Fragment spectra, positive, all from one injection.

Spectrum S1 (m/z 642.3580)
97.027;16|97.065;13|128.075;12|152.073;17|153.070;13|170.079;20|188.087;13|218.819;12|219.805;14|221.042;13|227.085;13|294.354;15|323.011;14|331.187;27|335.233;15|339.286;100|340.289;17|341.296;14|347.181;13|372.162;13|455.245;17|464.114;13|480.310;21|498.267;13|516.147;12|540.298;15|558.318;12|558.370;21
C33H46F2N7O4+ fits the precursor and fragments; [M+H]+ of C33H45F2N7O4. Structure not assigned. tR 399 s.
Annotated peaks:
m/z 97.065 C6H9O+
m/z 97.027 C5H5O2+

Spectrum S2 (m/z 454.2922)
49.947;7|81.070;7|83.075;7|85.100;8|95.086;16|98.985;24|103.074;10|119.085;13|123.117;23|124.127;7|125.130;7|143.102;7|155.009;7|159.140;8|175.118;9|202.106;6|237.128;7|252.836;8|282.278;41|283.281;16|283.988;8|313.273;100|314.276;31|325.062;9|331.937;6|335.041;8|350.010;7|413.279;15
Lipid: LPE 16:0 (C21H44NO7P, [M+H]+). Branching and the place of the chain on the backbone are not determined. tR 403 s.
Annotated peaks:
m/z 313.273 C19H37O3+
m/z 282.278 C18H36NO+
m/z 237.128 C17H17O+
m/z 202.106 C9H16NO4+
m/z 155.009 C3H8O5P+
m/z 123.117 C9H15+
m/z 119.085 C9H11+
m/z 103.074 C5H11O2+
m/z 98.985 H4O4P+
m/z 95.086 C7H11+
m/z 85.100 C6H13+
m/z 81.070 C6H9+

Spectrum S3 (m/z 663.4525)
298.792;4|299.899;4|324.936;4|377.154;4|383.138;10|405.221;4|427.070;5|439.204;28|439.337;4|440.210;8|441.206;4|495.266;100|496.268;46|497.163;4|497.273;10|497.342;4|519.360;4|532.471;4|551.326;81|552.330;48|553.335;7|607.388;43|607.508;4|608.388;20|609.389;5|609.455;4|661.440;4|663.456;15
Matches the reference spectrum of Tris(2,4-di-tert-butylphenyl)phosphate. Formula C42H63O4P, ion [M+H]+, structure CC(C)(C)c1ccc(OP(=O)(Oc2ccc(C(C)(C)C)cc2C(C)(C)C)Oc2ccc(C(C)(C)C)cc2C(C)(C)C)c(C(C)(C)C)c1. tR 529 s.
Annotated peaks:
m/z 663.456 precursor
m/z 607.388 C38H56O4P+ loss of C4H8
m/z 551.326 C34H48O4P+
m/z 495.266 C30H40O4P+
m/z 439.204 C26H32O4P+
m/z 383.138 C22H24O4P+

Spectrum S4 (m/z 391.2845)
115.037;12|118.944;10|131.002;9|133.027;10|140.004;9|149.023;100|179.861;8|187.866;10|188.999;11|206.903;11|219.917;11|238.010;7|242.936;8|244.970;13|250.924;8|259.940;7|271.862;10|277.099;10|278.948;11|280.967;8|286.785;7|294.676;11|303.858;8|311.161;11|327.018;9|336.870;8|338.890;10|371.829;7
Composition C24H39O4+; not identified further. Class: Benzene and substituted derivatives. tR 833 s.
Annotated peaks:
m/z 149.023 C8H5O3+
m/z 133.027 C8H5O2+
m/z 115.037 C5H7O3+

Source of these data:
Organism: Pseudomonas aeruginosa
Mass spectrometer: maXis
Preparation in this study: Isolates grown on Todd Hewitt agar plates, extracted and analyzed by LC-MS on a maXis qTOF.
Medium: Todd Hewitt agar
Material: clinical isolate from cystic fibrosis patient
Study: CF Strains Todd Hewitt Agar
